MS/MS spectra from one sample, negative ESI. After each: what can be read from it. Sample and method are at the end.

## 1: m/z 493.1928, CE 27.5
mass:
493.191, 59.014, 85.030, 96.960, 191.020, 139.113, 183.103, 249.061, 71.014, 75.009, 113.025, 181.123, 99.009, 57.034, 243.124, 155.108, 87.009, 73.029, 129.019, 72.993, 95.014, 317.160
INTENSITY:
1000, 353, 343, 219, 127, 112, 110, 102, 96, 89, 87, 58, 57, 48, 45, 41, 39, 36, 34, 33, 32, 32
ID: Likely formula C21H34O13 ([M-H]-, ion C21H33O13-). Estimated probability 0.95.
Peak assignments: 493.191 C21H33O13- precursor | 317.160 C15H25O7- | 249.061 C9H13O8- | 243.124 C12H19O5- | 191.020 C6H7O7- | 183.103 C10H15O3- | 181.123 C11H17O2- | 155.108 C9H15O2- | 139.113 C9H15O- | 129.019 C5H5O4- | 113.025 C5H5O3- | 99.009 C4H3O3- | 95.014 C5H3O2- | 87.009 C3H3O3- | 85.030 C4H5O2- | 75.009 C2H3O3- | 73.029 C3H5O2- | 72.993 C2HO3- | 71.014 C3H3O2- | 59.014 C2H3O2- | 57.034 C3H5O-

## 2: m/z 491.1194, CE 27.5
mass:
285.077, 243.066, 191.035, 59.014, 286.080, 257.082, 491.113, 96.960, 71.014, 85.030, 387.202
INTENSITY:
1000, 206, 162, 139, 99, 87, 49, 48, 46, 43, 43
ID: Likely formula C23H24O12 ([M-H]-, ion C23H23O12-). Estimated probability 0.78.
Peak assignments: 285.077 C16H13O5- | 257.082 C15H13O4- | 243.066 C14H11O4- | 191.035 C10H7O4- | 85.030 C4H5O2- | 71.014 C3H3O2- | 59.014 C2H3O2-

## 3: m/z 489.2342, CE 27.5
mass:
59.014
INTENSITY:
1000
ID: The ion is C23H37O11-. Estimated probability 0.92.
Peak assignments: 59.014 C2H3O2-

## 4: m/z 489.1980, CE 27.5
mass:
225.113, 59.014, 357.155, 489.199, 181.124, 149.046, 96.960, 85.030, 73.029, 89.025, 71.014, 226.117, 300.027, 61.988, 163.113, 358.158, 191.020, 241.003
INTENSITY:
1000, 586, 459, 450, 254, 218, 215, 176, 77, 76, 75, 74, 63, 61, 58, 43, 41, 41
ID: Likely formula C22H34O12 ([M-H]-, ion C22H33O12-). Estimated probability 0.95.
Peak assignments: 489.199 C22H33O12- precursor | 357.155 C17H25O8- | 225.113 C12H17O4- | 191.020 C6H7O7- | 181.124 C11H17O2- | 163.113 C11H15O- | 149.046 C5H9O5- | 89.025 C3H5O3- | 85.030 C4H5O2- | 73.029 C3H5O2- | 71.014 C3H3O2- | 59.014 C2H3O2-

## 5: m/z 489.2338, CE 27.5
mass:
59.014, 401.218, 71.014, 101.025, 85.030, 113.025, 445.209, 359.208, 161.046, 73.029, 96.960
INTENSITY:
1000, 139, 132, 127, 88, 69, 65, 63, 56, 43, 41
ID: The ion is C23H37O11-. Estimated probability 0.92.
Peak assignments: 445.209 C21H33O10- (C2H4O lost) | 401.218 C20H33O8- (C3H4O3 lost) | 359.208 C18H31O7- | 161.046 C6H9O5- | 113.025 C5H5O3- | 101.025 C4H5O3- | 85.030 C4H5O2- | 73.029 C3H5O2- | 71.014 C3H3O2- | 59.014 C2H3O2-

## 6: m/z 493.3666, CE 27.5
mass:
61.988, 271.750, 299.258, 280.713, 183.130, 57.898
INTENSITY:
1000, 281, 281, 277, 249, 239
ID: Unassigned.

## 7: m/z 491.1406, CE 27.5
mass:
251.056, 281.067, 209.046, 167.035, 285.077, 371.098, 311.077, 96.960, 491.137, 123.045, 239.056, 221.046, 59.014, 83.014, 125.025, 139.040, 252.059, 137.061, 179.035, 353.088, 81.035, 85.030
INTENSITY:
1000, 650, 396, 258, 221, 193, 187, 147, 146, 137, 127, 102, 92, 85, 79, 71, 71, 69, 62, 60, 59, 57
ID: Likely formula C20H28O14 ([M-H]-, ion C20H27O14-). Estimated probability 0.98.
Possible structures for C20H28O14 [M-H]- (probability): CC(=O)c1c(O)c(C2OC(CO)C(O)C(O)C2O)c(O)c(C2OC(CO)C(O)C(O)C2O)c1O (0.49) | not listed (0.51)
Peak assignments: 491.137 C20H27O14- precursor | 371.098 C16H19O10- | 353.088 C16H17O9- | 311.077 C14H15O8- | 281.067 C13H13O7- | 251.056 C12H11O6- | 239.056 C11H11O6- | 221.046 C11H9O5- | 209.046 C10H9O5- | 179.035 C9H7O4- | 167.035 C8H7O4- | 139.040 C7H7O3- | 137.061 C8H9O2- | 125.025 C6H5O3- | 123.045 C7H7O2- | 85.030 C4H5O2- | 83.014 C4H3O2- | 81.035 C5H5O- | 59.014 C2H3O2-

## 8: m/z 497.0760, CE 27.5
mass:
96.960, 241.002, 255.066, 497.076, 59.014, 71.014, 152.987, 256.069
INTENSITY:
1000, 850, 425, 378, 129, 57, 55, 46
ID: The ion is C21H21O12S-. Estimated probability 0.99.
Peak assignments: 497.076 C21H21O12S- precursor | 255.066 C15H11O4- | 241.002 C6H9O8S- | 152.987 C3H5O5S- | 96.960 HO4S- | 71.014 C3H3O2- | 59.014 C2H3O2-

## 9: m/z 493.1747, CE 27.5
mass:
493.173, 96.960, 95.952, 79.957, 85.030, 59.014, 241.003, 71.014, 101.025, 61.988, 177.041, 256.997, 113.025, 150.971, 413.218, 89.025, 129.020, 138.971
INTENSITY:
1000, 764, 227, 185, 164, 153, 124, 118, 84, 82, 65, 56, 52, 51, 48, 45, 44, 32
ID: The ion is C21H33O11S-. Estimated probability 0.98.
Peak assignments: 493.173 C21H33O11S- precursor | 413.218 C21H33O8- (SO3 lost) | 256.997 C6H9O9S- | 241.003 C6H9O8S- | 177.041 C6H9O6- | 150.971 C3H3O5S- | 138.971 C2H3O5S- | 129.020 C5H5O4- | 113.025 C5H5O3- | 101.025 C4H5O3- | 96.960 HO4S- | 89.025 C3H5O3- | 85.030 C4H5O2- | 71.014 C3H3O2- | 59.014 C2H3O2-

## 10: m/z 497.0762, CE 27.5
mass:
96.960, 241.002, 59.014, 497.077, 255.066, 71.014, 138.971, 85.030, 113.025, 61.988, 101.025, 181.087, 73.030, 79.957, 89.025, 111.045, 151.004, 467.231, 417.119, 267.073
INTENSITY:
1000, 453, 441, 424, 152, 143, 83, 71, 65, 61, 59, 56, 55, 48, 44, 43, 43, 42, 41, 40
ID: Likely formula C21H22O12S ([M-H]-, ion C21H21O12S-). Estimated probability 0.97.
Peak assignments: 497.077 C21H21O12S- precursor | 417.119 C21H21O9- (SO3 lost) | 267.073 C9H15O9- | 255.066 C15H11O4- | 241.002 C6H9O8S- | 181.087 C10H13O3- | 138.971 C2H3O5S- | 113.025 C5H5O3- | 111.045 C6H7O2- | 101.025 C4H5O3- | 96.960 HO4S- | 89.025 C3H5O3- | 85.030 C4H5O2- | 73.030 C3H5O2- | 71.014 C3H3O2- | 59.014 C2H3O2-

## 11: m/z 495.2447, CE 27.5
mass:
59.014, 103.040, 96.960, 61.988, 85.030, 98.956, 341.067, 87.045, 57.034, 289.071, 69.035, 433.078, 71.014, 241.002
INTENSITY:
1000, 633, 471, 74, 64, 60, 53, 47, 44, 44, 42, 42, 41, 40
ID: The ion is C22H39O12-. Estimated probability 0.99.
Peak assignments: 103.040 C4H7O3- | 87.045 C4H7O2- | 85.030 C4H5O2- | 71.014 C3H3O2- | 69.035 C4H5O- | 59.014 C2H3O2- | 57.034 C3H5O-

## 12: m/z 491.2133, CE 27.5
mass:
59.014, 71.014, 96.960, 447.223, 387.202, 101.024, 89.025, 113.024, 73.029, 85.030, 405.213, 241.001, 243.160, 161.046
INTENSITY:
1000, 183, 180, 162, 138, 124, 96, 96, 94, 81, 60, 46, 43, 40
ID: The ion is C22H35O12-. Likely class: Prenol lipids. Estimated probability 0.99.
Peak assignments: 447.223 C21H35O10- (CO2 lost) | 405.213 C19H33O9- (C3H2O3 lost) | 387.202 C19H31O8- | 243.160 C13H23O4- | 161.046 C6H9O5- | 113.024 C5H5O3- | 101.024 C4H5O3- | 89.025 C3H5O3- | 85.030 C4H5O2- | 73.029 C3H5O2- | 71.014 C3H3O2- | 59.014 C2H3O2-

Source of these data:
Study organism: Pithecellobium dulce
Instrument: Q Exactive
Study: Reference metabolome of Pithecellobium dulce, several tissues, redundant spectra removed
